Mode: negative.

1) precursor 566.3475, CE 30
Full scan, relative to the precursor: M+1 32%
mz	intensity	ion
122.9189	6
148.8182	10
148.8238	12
148.8295	20
148.8368	19
148.8422	10
148.8479	12
268.2386	6
279.1204	6
281.2490	100	C18H33O2-
320.9687	6
506.3267	16	C25H49NO7P- (loss of C2H4O2)
552.7394	7
560.7101	6
-> [M+HCOO]- of LPC 18:1, C26H52NO7P (rule-based lipid annotation). The chain is known only by its carbons and double bonds. Eluted at 4.9 min.

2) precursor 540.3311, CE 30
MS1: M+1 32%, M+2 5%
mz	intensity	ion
85.9579	5
144.9851	5
211.9275	5
247.1174	7
255.2333	100	C16H31O2-
407.8401	7
480.3104	23	C23H47NO7P- (loss of C2H4O2)
534.4865	6
-> Fragments are those of a lysophosphatidylcholine. Mass fits LPC 16:0, C24H50NO7P, as [M+HCOO]-. Eluted at 4.2 min.

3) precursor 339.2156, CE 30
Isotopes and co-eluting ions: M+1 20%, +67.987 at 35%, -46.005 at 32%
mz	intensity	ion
108.9427	2
113.9388	2
114.9495	2
163.1127	5	C11H15O-
181.0719	3
186.9290	2
186.9388	3
222.1582	4
225.2226	28	C15H29O-
271.2281	100	C16H31O3- (loss of CHNaO2)
307.9727	3
-> Composition C17H32NaO5-; not identified further. This ion alone may not settle the call. Eluted at 5.0 min.

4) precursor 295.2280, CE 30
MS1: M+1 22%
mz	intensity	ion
127.1129	4	C8H15O-
130.9837	14
141.1288	15	C9H17O-
155.1442	10	C10H19O-
158.9788	15
171.1030	4	C9H15O3-
175.9610	4
195.1394	8	C12H19O2-
223.1619	5
238.1120	7
249.2231	16	C17H29O- (loss of CH2O2)
277.2172	18	C18H29O2- (loss of H2O)
279.9818	4
295.2281	100	precursor
-> Composition C18H31O3-; not identified further. Eluted at 4.2 min.

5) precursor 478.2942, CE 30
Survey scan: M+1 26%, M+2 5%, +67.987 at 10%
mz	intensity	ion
97.0147	2
100.0287	2
140.0117	2
173.9480	2
196.0381	6	C5H11NO5P-
211.0392	2
214.0481	2
237.2163	3
281.2489	100	C18H33O2-
414.4648	2
449.4085	2
-> Lipid: LPE 18:1 (C23H46NO7P, [M-H]-). Eluted at 4.8 min.

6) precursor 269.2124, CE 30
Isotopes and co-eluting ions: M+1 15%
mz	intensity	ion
112.8807	9
126.9048	14
223.2068	40	C15H27O- (loss of CH2O2)
225.2223	16	C15H29O- (loss of CO2)
265.7513	9
269.2124	100	precursor
-> Composition C16H29O3-; not identified further. Eluted at 4.6 min.

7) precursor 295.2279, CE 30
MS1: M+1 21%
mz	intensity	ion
100.9331	9
130.9834	27
141.1280	5	C9H17O-
158.9782	26
171.1026	9	C9H15O3-
195.1382	9	C12H19O2-
223.1608	11
249.2224	11	C17H29O- (loss of CH2O2)
251.2020	8	C16H27O2- (loss of C2H4O)
277.2177	35	C18H29O2- (loss of H2O)
295.2279	100	precursor
-> Composition C18H31O3-; not identified further. Class: Fatty Acyls. Eluted at 4.4 min.

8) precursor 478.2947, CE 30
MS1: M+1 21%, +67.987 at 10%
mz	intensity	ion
95.8696	3
97.9485	3
180.8719	3
195.8423	4
196.0383	4
281.2488	100	C18H33O2-
337.3307	4
361.8448	4
372.6570	4
-> [M-H]- of LPE 18:1, C23H46NO7P (rule-based lipid annotation). Double-bond position and branching are not determined. Eluted at 4.9 min.

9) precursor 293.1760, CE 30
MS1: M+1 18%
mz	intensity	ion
81.9379	1
89.0242	2
113.0967	1
166.8633	1
192.1156	4
193.1600	2
218.0948	2
220.1470	44	C14H20O2-•
221.1548	100	C14H21O2- (loss of C3H4O2)
227.2349	1
236.1056	64	C13H16O4-•
-> Level 4: C17H25O4-. Eluted at 4.7 min.

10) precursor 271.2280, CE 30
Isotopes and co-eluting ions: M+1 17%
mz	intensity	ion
126.9052	1
223.2069	3
225.2225	100	C15H29O- (loss of CH2O2)
253.2176	3
271.2282	48	precursor
-> Composition C16H31O3-; not identified further. Class: Fatty Acyls. Eluted at 4.8 min.

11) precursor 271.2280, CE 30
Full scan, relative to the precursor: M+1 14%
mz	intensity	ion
93.8835	3
121.8603	3
124.0517	3
126.9049	6
148.8134	6
148.8307	15
148.8775	4
225.2225	100	C15H29O- (loss of CH2O2)
271.2281	50	precursor
-> Composition C16H31O3-; not identified further. Eluted at 4.7 min.

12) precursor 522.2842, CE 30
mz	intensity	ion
78.9587	5	O3P-
95.9109	5
112.9855	8
152.9958	100	C3H6O5P-
171.0063	6	C3H8O6P-
239.9784	4
274.1687	4
286.9032	5
350.2376	5
379.1479	4
435.2516	18	C21H40O7P- (loss of C3H5NO2)
-> Composition C24H45NO9P-; not identified further. Eluted at 4.2 min.

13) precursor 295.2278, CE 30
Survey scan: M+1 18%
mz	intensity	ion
89.9823	4
130.9833	17
141.1288	10	C9H17O-
155.1435	6	C10H19O-
158.9783	18
195.1391	7	C12H19O2-
223.1607	11
249.2225	10	C17H29O- (loss of CH2O2)
251.2022	9	C16H27O2- (loss of C2H4O)
277.2184	22	C18H29O2- (loss of H2O)
295.2281	100	precursor
-> Composition C18H31O3-; not identified further. Class: Fatty Acyls. Eluted at 4.3 min.

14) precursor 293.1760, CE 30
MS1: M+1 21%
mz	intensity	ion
192.1156	5
218.0952	2
220.1470	48	C14H20O2-•
221.1548	100	C14H21O2- (loss of C3H4O2)
236.1055	66	C13H16O4-•
293.1789	2	precursor
-> Level 4: C17H25O4-. Eluted at 4.4 min.

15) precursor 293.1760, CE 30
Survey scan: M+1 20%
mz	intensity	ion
89.0242	1
96.9600	1
192.1150	4
218.0949	1
220.1470	46	C14H20O2-•
221.1548	100	C14H21O2- (loss of C3H4O2)
236.1055	71	C13H16O4-•
243.0378	1
293.1785	1	precursor
-> Precursor ion composition C17H25O4-; no structure assigned. Eluted at 4.5 min.

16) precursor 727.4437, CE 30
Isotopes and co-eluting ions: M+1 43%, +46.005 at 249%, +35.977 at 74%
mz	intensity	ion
196.9082	16
269.7331	16
277.1812	100	C17H25O3-
389.2341	61	C23H33O5-
401.2339	60	C24H33O5-
407.3293	16
419.2425	23	C24H35O6-
479.2654	19	C26H39O8-
491.2650	37	C27H39O8-
551.9567	15
572.9821	15
607.4012	36	C38H55O6-
662.7130	17
709.4329	37	C42H61O9- (loss of H2O)
-> C42H63O10-; most likely C42H64O10 as [M-H]-. No structure assigned. Eluted at 4.7 min.

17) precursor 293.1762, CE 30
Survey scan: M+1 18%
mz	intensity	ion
88.9356	1
89.0242	3
119.8390	2
192.1157	4
220.1470	46	C14H20O2-•
221.1548	100	C14H21O2- (loss of C3H4O2)
221.8819	1
236.1055	67	C13H16O4-•
267.7608	2
293.1778	2	precursor
-> The ion is best explained as C17H25O4-. Eluted at 4.9 min.

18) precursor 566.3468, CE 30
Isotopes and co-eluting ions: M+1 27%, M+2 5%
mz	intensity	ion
224.0694	6	C7H15NO5P-
242.0802	1
251.1460	1
281.2489	100	C18H33O2-
318.9312	1
352.4035	1
383.0934	1
457.9084	1
506.3256	17	C25H49NO7P- (loss of C2H4O2)
-> lysophosphatidylcholine; LPC 18:1; C26H52NO7P; [M+HCOO]-. The chain is known only by its carbons and double bonds. Eluted at 4.6 min.

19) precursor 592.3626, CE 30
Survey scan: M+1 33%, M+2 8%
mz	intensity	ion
107.9997	3
148.1761	3
174.9561	4
195.1694	3
242.0791	6	C7H17NO6P-
307.2646	100	C20H35O2-
328.9655	4
406.6690	4
532.3417	16	C27H51NO7P- (loss of C2H4O2)
553.2547	4
-> Level 3: LPC 20:2 | C28H54NO7P | [M+HCOO]-. Double-bond position and branching are not determined. Eluted at 4.2 min.

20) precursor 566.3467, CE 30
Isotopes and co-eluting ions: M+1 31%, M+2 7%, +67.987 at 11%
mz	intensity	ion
190.9648	1
224.0692	4	C7H15NO5P-
242.0802	2
281.2488	100	C18H33O2-
506.3253	15	C25H49NO7P- (loss of C2H4O2)
-> Fragments are those of a lysophosphatidylcholine. Mass fits LPC 18:1, C26H52NO7P, as [M+HCOO]-. Eluted at 4.5 min.

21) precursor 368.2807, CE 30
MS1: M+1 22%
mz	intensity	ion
104.0351	32	C3H6NO3-
146.8520	14
185.0690	15	C8H11NO4-•
202.1908	13
263.2379	21	C18H31O-
294.2800	18	C19H36NO- (loss of C2H2O3)
306.2807	73	C20H36NO- (loss of CH2O3)
320.2594	64	C20H34NO2- (loss of CH4O2)
338.2701	100	C20H36NO3- (loss of CH2O)
368.2806	25	precursor
-> C21H38NO4-; most likely C21H39NO4 as [M-H]-. No structure assigned. Eluted at 4.2 min.

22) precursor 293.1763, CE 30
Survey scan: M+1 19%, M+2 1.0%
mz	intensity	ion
89.0242	1
192.1156	3
218.0947	2
220.1469	42	C14H20O2-•
221.1547	100	C14H21O2- (loss of C3H4O2)
236.1054	64	C13H16O4-•
-> Level 4: C17H25O4-. Eluted at 5.0 min.

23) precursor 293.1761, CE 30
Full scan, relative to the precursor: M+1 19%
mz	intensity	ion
192.1157	4
218.0947	1
220.1470	46	C14H20O2-•
221.1548	100	C14H21O2- (loss of C3H4O2)
236.1056	65	C13H16O4-•
293.1790	1	precursor
-> Composition C17H25O4-; not identified further. Eluted at 4.2 min.

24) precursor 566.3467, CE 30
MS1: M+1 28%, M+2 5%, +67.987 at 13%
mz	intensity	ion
79.8878	2
145.1135	2
186.0100	2
224.0693	5	C7H15NO5P-
224.9146	2
281.2489	100	C18H33O2-
281.2772	2
293.8881	2
485.2809	2
486.6709	2
506.0609	2
506.3249	15	C25H49NO7P- (loss of C2H4O2)
-> [M+HCOO]- of LPC 18:1, C26H52NO7P (rule-based lipid annotation). Double-bond position and branching are not determined. Eluted at 4.7 min.

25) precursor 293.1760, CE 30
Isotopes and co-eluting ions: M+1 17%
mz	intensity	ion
89.0243	3
113.0969	1
125.8439	1
137.0044	1
147.0820	1
192.1155	5
218.0952	2
220.1470	44	C14H20O2-•
221.1548	100	C14H21O2- (loss of C3H4O2)
236.1056	63	C13H16O4-•
272.8940	1
279.0738	1
293.1793	3	precursor
-> The ion is best explained as C17H25O4-. Eluted at 4.6 min.

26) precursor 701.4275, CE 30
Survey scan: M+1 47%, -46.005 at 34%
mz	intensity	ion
177.0768	2
205.1599	9	C14H21O-
219.0879	3
259.1707	3
277.1812	34	C17H25O3-
347.2230	32	C21H31O4-
377.2349	1
395.2446	8	C22H35O6-
437.2549	72	C24H37O7-
437.2902	1
449.2556	3
655.4224	100	C39H59O8- (loss of CH2O2)
-> Composition C40H61O10-; not identified further. Eluted at 4.8 min.

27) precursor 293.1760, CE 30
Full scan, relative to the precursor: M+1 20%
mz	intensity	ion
89.0242	1
192.1155	4
218.0943	1
220.1470	44	C14H20O2-•
221.1548	100	C14H21O2- (loss of C3H4O2)
236.1055	64	C13H16O4-•
293.1783	1	precursor
-> The ion is best explained as C17H25O4-. Eluted at 4.3 min.

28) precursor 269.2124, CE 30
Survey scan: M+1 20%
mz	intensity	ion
126.9049	23
173.0889	13
223.2068	39	C15H27O- (loss of CH2O2)
225.2227	20	C15H29O- (loss of CO2)
269.2128	100	precursor
-> Composition C16H29O3-; not identified further. Eluted at 4.7 min.

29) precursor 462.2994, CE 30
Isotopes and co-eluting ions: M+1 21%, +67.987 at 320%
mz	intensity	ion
78.9587	20	O3P-
117.9870	8
140.0118	35	C2H7NO4P-
187.1976	8
196.0377	61	C5H11NO5P-
197.0291	8
238.8885	7
265.2539	25	C18H33O-
401.2462	11	C21H38O5P- (loss of C2H7NO)
462.2992	100	precursor
-> Composition C23H45NO6P-; not identified further. Eluted at 4.4 min.

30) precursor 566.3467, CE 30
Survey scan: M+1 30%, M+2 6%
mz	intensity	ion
224.0694	4	C7H15NO5P-
242.0801	2
281.2489	100	C18H33O2-
506.3257	14	C25H49NO7P- (loss of C2H4O2)
-> C27H53NO9P-; most likely C26H52NO7P as [M+HCOO]-. No structure assigned. Class: Glycerophospholipids. Eluted at 4.2 min.

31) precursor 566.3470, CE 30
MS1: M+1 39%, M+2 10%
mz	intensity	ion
155.0828	4
157.0298	4
174.0393	3
238.1610	4	C17H20N-
243.0957	3
281.2487	100	C18H33O2-
406.2551	4
414.8015	5
506.3257	21	C25H49NO7P- (loss of C2H4O2)
514.1794	5
-> Fragments are those of a lysophosphatidylcholine. Mass fits LPC 18:1, C26H52NO7P, as [M+HCOO]-. Double-bond position and branching are not determined. Eluted at 4.8 min.

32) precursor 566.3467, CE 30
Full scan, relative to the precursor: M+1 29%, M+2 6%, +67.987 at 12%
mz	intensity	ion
224.0693	4	C7H15NO5P-
242.0802	2
281.2488	100	C18H33O2-
506.3254	14	C25H49NO7P- (loss of C2H4O2)
-> C27H53NO9P-; most likely C26H52NO7P as [M+HCOO]-. No structure assigned. Class: Glycerophospholipids. Eluted at 4.3 min.

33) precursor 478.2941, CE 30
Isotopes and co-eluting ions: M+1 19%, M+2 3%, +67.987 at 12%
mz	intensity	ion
78.0370	1
122.1352	1
140.0118	1
196.0379	6	C5H11NO5P-
197.1700	1
210.1370	1
214.0481	2
281.2488	100	C18H33O2-
383.4435	1
402.2939	1
451.5287	1
478.2960	2	precursor
-> LPE 18:1, C23H46NO7P, [M-H]-; lysophosphatidylethanolamine by its class-specific fragments. The chain is known only by its carbons and double bonds. Eluted at 4.7 min.

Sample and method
Organism: Helicoverpa armigera
Acquired on: Thermo Fusion Tribrid Orbitrap
Material: whole larvae
Treatment: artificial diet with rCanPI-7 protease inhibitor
Time: mid response (12-24 h)
Medium: artificial diet
Method: negative mode
Sample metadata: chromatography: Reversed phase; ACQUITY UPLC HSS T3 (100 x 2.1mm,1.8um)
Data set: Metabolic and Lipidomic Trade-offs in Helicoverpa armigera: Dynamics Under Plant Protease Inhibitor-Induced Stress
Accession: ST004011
